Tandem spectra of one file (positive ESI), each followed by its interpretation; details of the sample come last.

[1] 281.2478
83.089 482
97.102 526 "C7H13+"
111.116 491 "C8H15+"
175.147 605
189.164 430
219.213 562 "C16H27+ (loss of C2H6O2)"
237.221 631 "C16H29O+ (loss of C2H4O)"
245.227 1000 "C18H29+ (loss of 2 H2O)"
263.237 482 "C18H31O+ (loss of H2O)"
281.250 474 "C18H33O2+ precursor"
Result: Composition C18H33O2+; not identified further. Estimated probability 0.99. Elutes at 368 s.

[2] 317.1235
167.069 209 "C9H11O3+"
194.058 490
197.081 686 "C10H13O4+"
209.081 1000 "C11H13O4+"
210.085 143
227.093 586 "C11H15O5+ (loss of C3H6O3)"
235.096 170 "C13H15O4+ (loss of CH6O4)"
251.091 239 "C13H15O5+ (loss of CH6O3)"
263.092 390 "C14H15O5+ (loss of 3 H2O)"
281.102 561 "C14H17O6+ (loss of 2 H2O)"
Result: Composition C14H21O8+; not identified further. Estimated probability 0.98. Elutes at 138 s.

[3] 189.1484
83.086 152 "C6H11+"
84.092 144
97.100 484 "C7H13+ (loss of C3H8O3)"
107.088 144
125.096 1000 "C8H13O+ (loss of C2H8O2)"
143.107 717 "C8H15O2+ (loss of C2H6O)"
169.071 135
171.138 229 "C10H19O2+ (loss of H2O)"
172.135 126
189.145 220
Result: Composition C10H21O3+; not identified further. Estimated probability 1.00. Elutes at 238 s.

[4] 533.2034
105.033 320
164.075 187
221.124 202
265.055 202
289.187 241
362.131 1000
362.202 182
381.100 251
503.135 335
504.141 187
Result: No confident match or formula. Elutes at 368 s.

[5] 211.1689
95.084 519 "C7H11+"
109.102 747 "C8H13+"
119.086 580
133.103 481 "C10H13+ (loss of C3H10O2)"
135.117 747 "C10H15+ (loss of C3H8O2)"
137.094 451 "C9H13O+ (loss of C4H10O)"
151.147 438 "C11H19+ (loss of C2H4O2)"
175.147 451 "C13H19+ (loss of 2 H2O)"
193.159 1000 "C13H21O+ (loss of H2O)"
211.170 1000 "C13H23O2+ precursor"
Result: Composition C13H23O2+; not identified further. Estimated probability 0.99. Elutes at 215 s.

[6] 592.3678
227.127 681 "C12H19O4+"
228.132 266
369.228 790 "C20H33O6+"
387.238 892 "C20H35O7+"
397.229 240
415.233 398 "C21H35O8+"
539.319 237 "C29H47O9+ (loss of 2 H2O + NH3)"
557.332 1000 "C29H49O10+ (loss of H2O + NH3)"
558.343 254
575.338 363 "C29H51O11+ (loss of NH3)"
Result: Composition C29H54NO11+; not identified further. Estimated probability 0.96. Elutes at 308 s.

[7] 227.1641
109.102 223 "C8H13+"
123.081 206 "C8H11O+"
127.112 534 "C8H15O+"
151.112 208 "C10H15O+ (loss of C3H8O2)"
167.144 203 "C11H19O+ (loss of C2H4O2)"
169.126 177
173.135 208
191.142 208 "C13H19O+ (loss of 2 H2O)"
209.153 1000 "C13H21O2+ (loss of H2O)"
227.163 551 "C13H23O3+ precursor"
Result: C13H23O3+; most likely C13H22O3 as [M+H]+. No structure assigned. Estimated probability 0.91. Elutes at 176 s.

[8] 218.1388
98.106 91
99.042 117
125.056 99
143.071 91 "C7H11O3+ (loss of C3H9NO)"
144.079 135
183.101 1000 "C10H15O3+ (loss of H2O + NH3)"
184.104 247
189.083 91
201.115 208
218.139 216 "C10H20NO4+ precursor"
Result: Composition C10H20NO4+; not identified further. Estimated probability 0.92. Elutes at 116 s.

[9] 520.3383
104.106 199 "C5H14NO+"
127.075 51 "C7H11O2+"
165.161 47
184.074 564
217.159 62 "C15H21O+"
258.107 63
295.146 51
403.234 49
511.835 47
520.339 1000 "C26H51NO7P+ precursor"
Result: lysophosphatidylcholine; LPC 18:2; C26H50NO7P; [M+H]+. The chain is known only by its carbons and double bonds. Elutes at 341 s.

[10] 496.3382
104.107 274 "C5H14NO+"
105.101 68
147.118 65 "C11H15+"
184.074 981
217.150 70
325.228 65
389.148 93
443.277 70
478.331 101 "C24H49NO6P+ (loss of H2O)"
496.343 1000 "C24H51NO7P+ precursor"
Result: LPC 16:0, C24H50NO7P, [M+H]+; lysophosphatidylcholine by its class-specific fragments. Branching and the place of the chain on the backbone are not determined. Elutes at 353 s.

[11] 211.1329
87.045 189 "C4H7O2+"
95.049 247 "C6H7O+"
95.086 189 "C7H11+"
99.044 480 "C5H7O2+"
133.103 256 "C10H13+ (loss of C2H6O3)"
149.060 295 "C9H9O2+ (loss of C3H10O)"
153.091 1000 "C9H13O2+ (loss of C3H6O)"
169.124 463 "C10H17O2+ (loss of C2H2O)"
193.122 251 "C12H17O2+ (loss of H2O)"
211.134 745 "C12H19O3+ precursor"
Result: Composition C12H19O3+; not identified further. Estimated probability 0.97. Elutes at 142 s.

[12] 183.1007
97.066 163 "C6H9O+ (loss of C4H6O2)"
99.043 126 "C5H7O2+ (loss of C5H8O)"
107.090 165
123.080 165 "C8H11O+ (loss of C2H4O2)"
155.107 144 "C9H15O2+ (loss of CO)"
159.969 144
165.091 572 "C10H13O2+ (loss of H2O)"
166.094 129
167.106 150
183.102 1000 "C10H15O3+ precursor"
Result: Composition C10H15O3+; not identified further. Estimated probability 0.97. Elutes at 113 s.
Structure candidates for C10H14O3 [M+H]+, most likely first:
  3-(2,3-dioxobutyl)-2,2-dimethylcyclopropane-1-carbaldehyde, CC(=O)C(=O)CC1C(C=O)C1(C)C (0.06)
  5-(4-methyl-5-oxo-2H-furan-3-yl)pentanal, CC1=C(CCCCC=O)COC1=O (0.04)
  other (0.90)

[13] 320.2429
89.026 273
145.085 1000 "C7H13O3+"
161.129 128
201.151 156
229.145 228
247.150 159
259.154 138
303.179 100
303.216 412 "C16H31O5+ (loss of NH3)"
304.221 170
Result: Composition C16H34NO5+; not identified further. This ion alone may not settle the call. Estimated probability 0.94. Elutes at 402 s.

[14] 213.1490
109.101 242 "C8H13+"
111.081 75 "C7H11O+"
139.075 114 "C8H11O2+ (loss of C4H10O)"
149.133 131 "C11H17+ (loss of CH2O2 + H2O)"
151.148 151 "C11H19+ (loss of CH2O3)"
153.097 48
167.143 188 "C11H19O+ (loss of CH2O2)"
195.139 1000 "C12H19O2+ (loss of H2O)"
196.144 173
213.149 141 "C12H21O3+ precursor"
Result: Composition C12H21O3+; not identified further. Estimated probability 1.00. Elutes at 292 s.

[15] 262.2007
109.102 75 "C8H13+"
127.112 134 "C8H15O+"
149.136 75
151.112 85 "C10H15O+"
189.114 81 "C9H17O4+ (loss of C4H11N)"
209.154 268 "C13H21O2+ (loss of 2 H2O + NH3)"
227.128 250
227.164 1000 "C13H23O3+ (loss of H2O + NH3)"
228.169 160
245.138 94
Result: C13H28NO4+; most likely C13H24O4 as [M+NH4]+. No structure assigned. Estimated probability 0.94. Elutes at 175 s.

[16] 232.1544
119.052 173
123.080 573 "C8H11O+"
141.092 178 "C8H13O2+ (loss of C3H9NO2)"
151.075 1000 "C9H11O2+ (loss of C2H11NO2)"
153.139 189
156.106 189
197.116 616 "C11H17O3+ (loss of H2O + NH3)"
213.116 216
215.128 741 "C11H19O4+ (loss of NH3)"
224.116 173
Result: Composition C11H22NO4+; not identified further. Estimated probability 0.94. Elutes at 211 s.

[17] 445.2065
187.114 68 "C13H15O+"
193.087 78 "C11H13O3+"
199.112 44 "C14H15O+"
217.121 60 "C14H17O2+"
247.131 139 "C15H19O3+"
248.134 40
265.144 1000 "C15H21O4+"
266.148 156
283.154 44
Result: C21H32O10, [M+H]+: CC(C=CC1(O)C2(C)COC1(C)CC(OC1OC(CO)C(O)C(O)C1O)C2)=CC(=O)O or an isomer (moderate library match). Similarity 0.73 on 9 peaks. Elutes at 153 s.

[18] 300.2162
95.086 125 "C7H11+"
111.116 114 "C8H15+"
151.146 141
191.144 172 "C13H19O+"
195.139 729 "C12H19O2+"
196.141 158
237.148 180 "C14H21O3+ (loss of C2H9NO)"
253.080 102
283.191 1000 "C16H27O4+ (loss of NH3)"
284.200 213
Result: C16H30NO4+; most likely C16H26O4 as [M+NH4]+. No structure assigned. Estimated probability 0.91. Elutes at 334 s.

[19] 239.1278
99.082 74 "C6H11O+"
105.034 261 "C7H5O+"
117.092 290 "C6H13O2+"
119.098 41
124.049 50
125.099 43
163.076 1000 "C10H11O2+ (loss of C3H8O2)"
164.079 142
171.100 42 "C9H15O3+ (loss of C4H4O)"
239.126 91 "C13H19O4+ precursor"
Result: C13H19O4+; most likely C13H18O4 as [M+H]+. No structure assigned. Estimated probability 0.94. Elutes at 245 s.
Structure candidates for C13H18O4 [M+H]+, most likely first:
  1-(2-hydroxypropoxy)propan-2-yl benzoate, CC(O)COCC(C)OC(=O)c1ccccc1 (0.30)
  3-(3-hydroxypropoxy)propyl benzoate, O=C(OCCCOCCCO)c1ccccc1 (0.12)
  2-(2-hydroxypropoxy)propyl benzoate, CC(O)COC(C)COC(=O)c1ccccc1 (0.06)
  1-(1-hydroxypropan-2-yloxy)propan-2-yl benzoate, CC(CO)OCC(C)OC(=O)c1ccccc1 (0.06)
  2-(1-hydroxypropan-2-yloxy)propyl benzoate, CC(CO)OC(C)COC(=O)c1ccccc1 (0.03)
  other (0.43)

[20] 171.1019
85.066 65 "C5H9O+ (loss of C4H6O2)"
99.045 328 "C5H7O2+ (loss of C4H8O)"
101.024 132 "C4H5O3+ (loss of C5H10)"
107.086 234 "C8H11+ (loss of CH2O2 + H2O)"
108.091 66
111.046 198 "C6H7O2+ (loss of C3H8O)"
125.098 233 "C8H13O+ (loss of CH2O2)"
135.080 165 "C9H11O+ (loss of 2 H2O)"
153.089 71 "C9H13O2+ (loss of H2O)"
171.103 1000 "C9H15O3+ precursor"
Result: Composition C9H15O3+; not identified further. Estimated probability 1.00. Elutes at 244 s.

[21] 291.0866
123.045 422 "C7H7O2+"
139.039 1000 "C7H7O3+"
140.042 137
147.045 457 "C9H7O2+"
165.058 282
170.065 94
176.054 91
207.066 215 "C11H11O4+ (loss of C4H4O2)"
273.067 108
291.088 686 "C15H15O6+ precursor"
Result: Composition C15H15O6+; not identified further. Estimated probability 1.00. Elutes at 121 s.
Structure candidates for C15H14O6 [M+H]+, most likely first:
  epicatechin, Oc1cc(O)c2c(c1)OC(c1ccc(O)c(O)c1)C(O)C2 (0.24)
  2-(2,3-dihydroxyphenyl)-3,4-dihydro-2H-chromene-3,5,7-triol, Oc1cc(O)c2c(c1)OC(c1cccc(O)c1O)C(O)C2 (0.10)
  Robinetinidol, Oc1ccc2c(c1)OC(c1cc(O)c(O)c(O)c1)C(O)C2 (0.05)
  other (0.61)

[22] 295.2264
95.050 148 "C6H7O+"
99.081 163 "C6H11O+"
107.088 150
133.101 125 "C10H13+"
152.124 120
171.112 130
277.217 1000 "C18H29O2+ (loss of H2O)"
278.220 384
279.228 109
295.229 440 "C18H31O3+ precursor"
Result: Composition C18H31O3+; not identified further. Estimated probability 1.00. Elutes at 367 s.

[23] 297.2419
95.088 170
125.099 138
153.127 228 "C10H17O+"
169.122 598 "C10H17O2+"
243.208 159 "C18H27+ (loss of 3 H2O)"
261.225 246
279.233 1000 "C18H31O2+ (loss of H2O)"
280.234 174
288.158 138
297.240 319 "C18H33O3+ precursor"
Result: Composition C18H33O3+; not identified further. Estimated probability 0.97. Elutes at 381 s.

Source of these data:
MS platform: maXis
Method: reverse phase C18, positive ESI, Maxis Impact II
Run type: blank
Title: Lululemon clothes study
